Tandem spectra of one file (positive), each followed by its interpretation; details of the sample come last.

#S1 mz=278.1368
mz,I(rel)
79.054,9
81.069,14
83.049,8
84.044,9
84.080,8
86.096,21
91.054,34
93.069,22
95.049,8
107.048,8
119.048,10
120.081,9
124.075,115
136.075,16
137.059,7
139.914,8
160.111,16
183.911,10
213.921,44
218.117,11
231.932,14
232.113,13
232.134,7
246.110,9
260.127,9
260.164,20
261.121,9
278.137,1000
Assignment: Composition C15H20NO4+; not identified further. (p = 1.00). RT = 2.0 min.
Peak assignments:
- 79.054 C6H7+
- 81.069 C6H9+
- 83.049 C5H7O+
- 84.044 C4H6NO+
- 84.080 C5H10N+
- 86.096 C5H12N+
- 91.054 C7H7+
- 93.069 C7H9+
- 95.049 C6H7O+
- 107.048 C7H7O+
- 119.048 C8H7O+
- 120.081 C8H10N+
- 124.075 C7H10NO+
- 136.075 C8H10NO+
- 137.059 C8H9O2+
- 160.111 C11H14N+
- 218.117 C13H16NO2+ loss of C2H4O2
- 246.110 C14H16NO3+ loss of CH4O
- 260.127 C15H18NO3+ loss of H2O
- 278.137 precursor

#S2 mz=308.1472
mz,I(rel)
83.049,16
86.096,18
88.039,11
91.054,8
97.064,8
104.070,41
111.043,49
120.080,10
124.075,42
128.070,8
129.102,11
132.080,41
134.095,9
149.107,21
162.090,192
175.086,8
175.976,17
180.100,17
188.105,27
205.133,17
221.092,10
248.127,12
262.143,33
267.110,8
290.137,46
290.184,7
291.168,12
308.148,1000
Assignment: Composition C16H22NO5+; not identified further. (p = 0.99). RT = 1.1 min.
Peak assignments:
- 83.049 C5H7O+
- 86.096 C5H12N+
- 88.039 C3H6NO2+
- 91.054 C7H7+
- 104.070 C4H10NO2+
- 111.043 C6H7O2+
- 120.080 C8H10N+
- 124.075 C7H10NO+
- 132.080 C9H10N+
- 134.095 C9H12N+
- 162.090 C10H12NO+
- 180.100 C10H14NO2+
- 188.105 C12H14NO+
- 248.127 C14H18NO3+ loss of C2H4O2
- 262.143 C15H20NO3+ loss of CH2O2
- 290.137 C16H20NO4+ loss of H2O
- 308.148 precursor

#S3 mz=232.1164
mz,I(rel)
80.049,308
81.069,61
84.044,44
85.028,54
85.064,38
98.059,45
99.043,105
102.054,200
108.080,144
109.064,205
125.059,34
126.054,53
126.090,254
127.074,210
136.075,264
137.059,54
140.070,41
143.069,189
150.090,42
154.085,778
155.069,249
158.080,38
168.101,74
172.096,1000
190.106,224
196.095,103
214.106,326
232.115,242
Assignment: C10H18NO5+; most likely C10H17NO5 as [M+H]+. No structure assigned. (p = 0.87). RT = 1.6 min.
Peak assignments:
- 80.049 C5H6N+
- 81.069 C6H9+
- 84.044 C4H6NO+
- 85.028 C4H5O2+
- 98.059 C5H8NO+
- 99.043 C5H7O2+
- 102.054 C4H8NO2+
- 108.080 C7H10N+
- 109.064 C7H9O+
- 126.054 C6H8NO2+
- 126.090 C7H12NO+
- 127.074 C7H11O2+
- 136.075 C8H10NO+ loss of C2H8O4
- 137.059 C8H9O2+ loss of C2H9NO3
- 140.070 C7H10NO2+ loss of C3H8O3
- 143.069 C7H11O3+ loss of C3H7NO2
- 150.090 C9H12NO+ loss of CH6O4
- 154.085 C8H12NO2+ loss of C2H6O3
- 155.069 C8H11O3+ loss of C2H7NO2
- 168.101 C9H14NO2+ loss of CH2O2 + H2O
- 172.096 C8H14NO3+ loss of C2H4O2
- 190.106 C8H16NO4+ loss of C2H2O
- 196.095 C10H14NO3+ loss of 2 H2O
- 214.106 C10H16NO4+ loss of H2O
- 232.115 precursor

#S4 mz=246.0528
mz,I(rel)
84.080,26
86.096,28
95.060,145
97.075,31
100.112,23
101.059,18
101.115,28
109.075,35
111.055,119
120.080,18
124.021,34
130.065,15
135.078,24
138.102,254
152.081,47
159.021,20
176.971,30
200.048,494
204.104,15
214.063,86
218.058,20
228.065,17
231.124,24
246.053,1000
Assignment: Formula C8H11N3O4S ([M+H]+), rings plus double bonds: 5. No structure assigned. RT = 1.3 min.
Peak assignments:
- 84.080 C5H10N+
- 86.096 C5H12N+
- 95.060 C5H7N2+
- 97.075 C5H9N2+
- 109.075 C6H9N2+
- 111.055 C5H7N2O+
- 124.021 C6H6NS+
- 138.102 C7H12N3+
- 152.081 C7H10N3O+ loss of CH2O3S
- 159.021 C5H7N2O2S+ loss of C3H5NO2
- 200.048 C7H10N3O2S+ loss of CH2O2
- 246.053 precursor

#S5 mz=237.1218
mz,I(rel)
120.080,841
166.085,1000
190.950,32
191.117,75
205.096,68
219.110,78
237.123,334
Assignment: C12H17N2O3+; most likely C12H16N2O3 as [M+H]+. No structure assigned. Class: Carboxylic acids and derivatives. (p = 0.98). RT = 1.7 min.
Structure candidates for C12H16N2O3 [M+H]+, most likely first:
- Ala-phe, CC(N)C(=O)NC(Cc1ccccc1)C(=O)O (0.30)
- none of these (0.70)
Peak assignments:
- 120.080 C8H10N+
- 166.085 C9H12NO2+ loss of C3H5NO
- 191.117 C11H15N2O+ loss of CH2O2
- 205.096 C11H13N2O2+ loss of CH4O
- 237.123 precursor

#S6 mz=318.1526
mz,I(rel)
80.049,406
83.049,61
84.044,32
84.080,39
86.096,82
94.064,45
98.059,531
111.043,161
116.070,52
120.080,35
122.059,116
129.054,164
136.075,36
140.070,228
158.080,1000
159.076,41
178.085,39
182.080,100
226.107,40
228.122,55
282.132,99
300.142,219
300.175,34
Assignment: Composition C14H24NO7+; not identified further. (p = 1.00). RT = 1.9 min.
Peak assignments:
- 80.049 C5H6N+
- 83.049 C5H7O+
- 86.096 C5H12N+
- 94.064 C6H8N+
- 98.059 C5H8NO+
- 111.043 C6H7O2+
- 116.070 C5H10NO2+
- 122.059 C7H8NO+
- 129.054 C6H9O3+
- 140.070 C7H10NO2+
- 158.080 C7H12NO3+
- 182.080 C9H12NO3+
- 226.107 C11H16NO4+ loss of C3H8O3
- 228.122 C11H18NO4+ loss of C3H6O3
- 282.132 C14H20NO5+ loss of 2 H2O
- 300.142 C14H22NO6+ loss of H2O

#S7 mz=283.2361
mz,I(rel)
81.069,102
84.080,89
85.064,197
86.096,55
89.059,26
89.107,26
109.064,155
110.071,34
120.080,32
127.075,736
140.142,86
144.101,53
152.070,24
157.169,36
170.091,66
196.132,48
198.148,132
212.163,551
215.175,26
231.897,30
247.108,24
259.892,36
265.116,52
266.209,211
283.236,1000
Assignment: Best ion formula, uncertain: C16H31N2O2+. (p = 0.83). RT = 1.5 min.
Peak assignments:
- 81.069 C6H9+
- 84.080 C5H10N+
- 85.064 C5H9O+
- 86.096 C5H12N+
- 109.064 C7H9O+
- 120.080 C8H10N+
- 127.075 C7H11O2+
- 140.142 C9H18N+
- 144.101 C7H14NO2+
- 157.169 C9H21N2+
- 196.132 C11H18NO2+ loss of C5H13N
- 198.148 C11H20NO2+ loss of C5H11N
- 212.163 C12H22NO2+ loss of C4H9N
- 266.209 C16H28NO2+ loss of NH3
- 283.236 precursor

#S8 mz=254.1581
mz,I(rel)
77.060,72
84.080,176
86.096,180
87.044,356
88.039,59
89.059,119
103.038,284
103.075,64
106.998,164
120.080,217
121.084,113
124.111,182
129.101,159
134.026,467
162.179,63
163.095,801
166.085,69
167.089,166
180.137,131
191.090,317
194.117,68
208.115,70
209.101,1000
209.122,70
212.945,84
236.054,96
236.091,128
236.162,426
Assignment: Composition C10H24NO6+; not identified further. (p = 0.98). RT = 1.5 min.
Peak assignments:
- 77.060 C3H9O2+
- 87.044 C4H7O2+
- 89.059 C4H9O2+
- 103.038 C4H7O3+
- 103.075 C5H11O2+
- 106.998 C2H3O5+
- 163.095 C7H15O4+ loss of C3H9NO2
- 166.085 C9H12NO2+ loss of CH12O4
- 191.090 C8H15O5+ loss of C2H9NO
- 209.101 C8H17O6+ loss of C2H7N

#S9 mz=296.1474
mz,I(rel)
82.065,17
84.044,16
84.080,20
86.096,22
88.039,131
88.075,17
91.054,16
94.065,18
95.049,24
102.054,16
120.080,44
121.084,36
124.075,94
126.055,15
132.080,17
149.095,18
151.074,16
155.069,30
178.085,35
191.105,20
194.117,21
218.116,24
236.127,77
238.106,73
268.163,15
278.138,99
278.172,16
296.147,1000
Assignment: Composition C15H22NO5+; not identified further. (p = 0.99). RT = 1.1 min.
Peak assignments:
- 82.065 C5H8N+
- 84.044 C4H6NO+
- 84.080 C5H10N+
- 86.096 C5H12N+
- 88.039 C3H6NO2+
- 88.075 C4H10NO+
- 91.054 C7H7+
- 94.065 C6H8N+
- 95.049 C6H7O+
- 102.054 C4H8NO2+
- 120.080 C8H10N+
- 124.075 C7H10NO+
- 126.055 C6H8NO2+
- 132.080 C9H10N+
- 149.095 C10H13O+
- 151.074 C9H11O2+
- 155.069 C8H11O3+
- 178.085 C10H12NO2+
- 191.105 C12H15O2+
- 194.117 C11H16NO2+
- 218.116 C13H16NO2+ loss of C2H6O3
- 236.127 C13H18NO3+ loss of C2H4O2
- 238.106 C12H16NO4+ loss of C3H6O
- 296.147 precursor

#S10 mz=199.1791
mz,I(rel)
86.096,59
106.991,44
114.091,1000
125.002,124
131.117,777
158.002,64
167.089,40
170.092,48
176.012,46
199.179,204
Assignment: C11H23N2O+; most likely C11H22N2O as [M+H]+. No structure assigned. (p = 0.95). RT = 1.4 min.
Structure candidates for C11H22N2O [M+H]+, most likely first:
- CC(=O)NCCCCNC1CCCC1 (0.16)
- none of these (0.84)
Peak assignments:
- 86.096 C5H12N+
- 114.091 C6H12NO+ loss of C5H11N
- 131.117 C6H15N2O+ loss of C5H8
- 199.179 precursor

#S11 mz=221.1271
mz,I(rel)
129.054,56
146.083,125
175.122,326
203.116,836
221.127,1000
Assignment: C12H17N2O2+; most likely C12H16N2O2 as [M+H]+. No structure assigned. (p = 0.79). RT = 1.7 min.
Peak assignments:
- 146.083 C9H10N2+•
- 175.122 C11H15N2+ loss of CH2O2
- 203.116 C12H15N2O+ loss of H2O
- 221.127 precursor

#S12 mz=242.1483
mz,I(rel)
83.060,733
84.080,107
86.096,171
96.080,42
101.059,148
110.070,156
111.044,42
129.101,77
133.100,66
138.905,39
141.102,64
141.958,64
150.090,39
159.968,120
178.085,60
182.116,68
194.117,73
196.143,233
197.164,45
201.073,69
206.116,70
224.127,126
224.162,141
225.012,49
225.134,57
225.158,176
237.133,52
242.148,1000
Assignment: Composition C11H20N3O3+; not identified further. Another ion of the same compound would help confirm this. (p = 0.97). RT = 1.1 min.
Peak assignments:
- 83.060 C4H7N2+
- 84.080 C5H10N+
- 86.096 C5H12N+
- 96.080 C6H10N+
- 101.059 C5H9O2+
- 110.070 C5H8N3+
- 111.044 C6H7O2+
- 129.101 C6H13N2O+
- 133.100 C10H13+
- 141.102 C7H13N2O+
- 150.090 C9H12NO+ loss of C2H8N2O2
- 178.085 C10H12NO2+ loss of CH8N2O
- 182.116 C10H16NO2+ loss of CH4N2O
- 196.143 C10H18N3O+ loss of CH2O2
- 242.148 precursor

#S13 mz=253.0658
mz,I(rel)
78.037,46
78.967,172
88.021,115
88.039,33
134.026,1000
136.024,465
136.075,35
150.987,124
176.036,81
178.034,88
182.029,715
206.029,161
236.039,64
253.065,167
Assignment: C8H17N2O3S2+; most likely C8H16N2O3S2 as [M+H]+. No structure assigned. Class: Carboxylic acids and derivatives. (p = 0.99). RT = 1.9 min.
Peak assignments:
- 78.037 C2H8NS+
- 78.967 CH3S2+
- 88.021 C3H6NS+
- 134.026 C4H8NO2S+
- 136.024 C4H10NS2+
- 150.987 C4H7O2S2+
- 176.036 C6H10NO3S+ loss of C2H7NS
- 178.034 C6H12NOS2+ loss of C2H5NO2
- 182.029 C5H12NO2S2+ loss of C3H5NO
- 206.029 C7H12NO2S2+ loss of CH5NO
- 236.039 C8H14NO3S2+ loss of NH3
- 253.065 precursor

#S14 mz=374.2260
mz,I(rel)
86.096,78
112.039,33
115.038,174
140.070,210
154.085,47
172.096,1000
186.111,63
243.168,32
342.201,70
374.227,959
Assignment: C17H32N3O6+; most likely C17H31N3O6 as [M+H]+. No structure assigned. Class: Carboxylic acids and derivatives. (p = 1.00). RT = 2.0 min.
Structure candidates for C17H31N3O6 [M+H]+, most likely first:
- COC(=O)CCC(=O)NCCCCNCCCNC(=O)CCC(=O)OC (in silico) (0.21)
- none of these (0.79)
Peak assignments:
- 86.096 C5H12N+
- 115.038 C5H7O3+
- 140.070 C7H10NO2+
- 154.085 C8H12NO2+
- 172.096 C8H14NO3+
- 186.111 C9H16NO3+
- 342.201 C16H28N3O5+ loss of CH4O
- 374.227 precursor

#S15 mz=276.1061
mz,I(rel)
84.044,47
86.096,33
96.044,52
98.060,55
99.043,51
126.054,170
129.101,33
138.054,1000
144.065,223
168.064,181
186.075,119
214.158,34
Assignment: Composition C11H18NO7+; not identified further. Class: Organooxygen compounds. (p = 1.00). RT = 1.3 min.
Peak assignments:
- 84.044 C4H6NO+
- 96.044 C5H6NO+
- 98.060 C5H8NO+
- 99.043 C5H7O2+
- 126.054 C6H8NO2+
- 138.054 C7H8NO2+
- 144.065 C6H10NO3+
- 168.064 C8H10NO3+
- 186.075 C8H12NO4+ loss of C3H6O3

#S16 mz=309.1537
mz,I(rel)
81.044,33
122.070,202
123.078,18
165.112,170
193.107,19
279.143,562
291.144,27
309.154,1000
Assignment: Best ion formula, uncertain: C14H21N4O4+. (p = 0.85). RT = 1.3 min.
Peak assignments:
- 81.044 C4H5N2+
- 122.070 C6H8N3+
- 165.112 C8H13N4+
- 279.143 C13H19N4O3+ loss of CH2O
- 291.144 C14H19N4O3+ loss of H2O
- 309.154 precursor

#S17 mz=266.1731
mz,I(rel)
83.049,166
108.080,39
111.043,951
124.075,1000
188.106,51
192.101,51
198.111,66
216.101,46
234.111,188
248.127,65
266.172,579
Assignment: Composition C15H24NO3+; not identified further. (p = 0.99). RT = 1.5 min.
Peak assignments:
- 83.049 C5H7O+
- 111.043 C6H7O2+
- 124.075 C7H10NO+
- 188.106 C12H14NO+ loss of C3H10O2
- 192.101 C11H14NO2+ loss of C4H10O
- 198.111 C10H16NO3+ loss of C5H8
- 266.172 precursor

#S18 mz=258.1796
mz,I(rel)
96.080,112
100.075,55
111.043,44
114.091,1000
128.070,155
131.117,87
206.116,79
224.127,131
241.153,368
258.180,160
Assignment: Composition C12H24N3O3+; not identified further. Class: Fatty Acyls. (p = 1.00). RT = 1.9 min.
Peak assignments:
- 96.080 C6H10N+
- 100.075 C5H10NO+
- 111.043 C6H7O2+
- 114.091 C6H12NO+
- 128.070 C6H10NO2+
- 131.117 C6H15N2O+
- 241.153 C12H21N2O3+ loss of NH3
- 258.180 precursor

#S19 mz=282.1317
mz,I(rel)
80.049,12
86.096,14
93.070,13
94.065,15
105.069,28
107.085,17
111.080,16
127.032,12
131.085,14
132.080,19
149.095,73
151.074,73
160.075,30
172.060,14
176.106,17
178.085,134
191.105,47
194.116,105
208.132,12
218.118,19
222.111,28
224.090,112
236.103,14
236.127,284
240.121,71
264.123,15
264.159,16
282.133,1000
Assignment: C14H20NO5+; most likely C14H19NO5 as [M+H]+. No structure assigned. Class: Carboxylic acids and derivatives. (p = 0.95). RT = 1.6 min.
Structure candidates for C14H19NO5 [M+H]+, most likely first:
- CC(=O)C=CC=C(C)C1CNC(C(=O)O)C1CC(=O)O (in silico) (0.22)
- none of these (0.78)
Peak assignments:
- 80.049 C5H6N+
- 86.096 C5H12N+
- 93.070 C7H9+
- 94.065 C6H8N+
- 105.069 C8H9+
- 107.085 C8H11+
- 111.080 C7H11O+
- 131.085 C10H11+
- 132.080 C9H10N+
- 149.095 C10H13O+
- 151.074 C9H11O2+
- 160.075 C10H10NO+
- 172.060 C7H10NO4+
- 176.106 C11H14NO+
- 178.085 C10H12NO2+
- 191.105 C12H15O2+ loss of C2H5NO3
- 194.116 C11H16NO2+ loss of C3H4O3
- 208.132 C12H18NO2+ loss of C2H2O3
- 222.111 C12H16NO3+ loss of C2H4O2
- 224.090 C11H14NO4+ loss of C3H6O
- 236.127 C13H18NO3+ loss of CH2O2
- 240.121 C12H18NO4+ loss of C2H2O
- 282.133 precursor

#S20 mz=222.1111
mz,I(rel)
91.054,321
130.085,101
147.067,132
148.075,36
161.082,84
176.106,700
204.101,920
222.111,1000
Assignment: C12H16NO3+; most likely C12H15NO3 as [M+H]+. No structure assigned. (p = 0.90). RT = 2.0 min.
Peak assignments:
- 91.054 C7H7+
- 130.085 C6H12NO2+ loss of C6H4O
- 147.067 C9H9NO+•
- 176.106 C11H14NO+ loss of CH2O2
- 204.101 C12H14NO2+ loss of H2O
- 222.111 precursor

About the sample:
Source given for the study: environmental samples
Instrument: Q Exactive
Preparation in this study: Seawater DOM extracted by PPL solid-phase extraction; aerosol samples collected on filters; LC-MS/MS on Q Exactive; 10 uL injection for DOM.
Sample: material: seawater dissolved organic matter; setting: BEAST 2018 mesocosm experiment; extract: PPL solid-phase extraction; bloom: 3
Data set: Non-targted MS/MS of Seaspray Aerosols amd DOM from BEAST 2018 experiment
Keywords: DOM, Seaspray, Aerosol
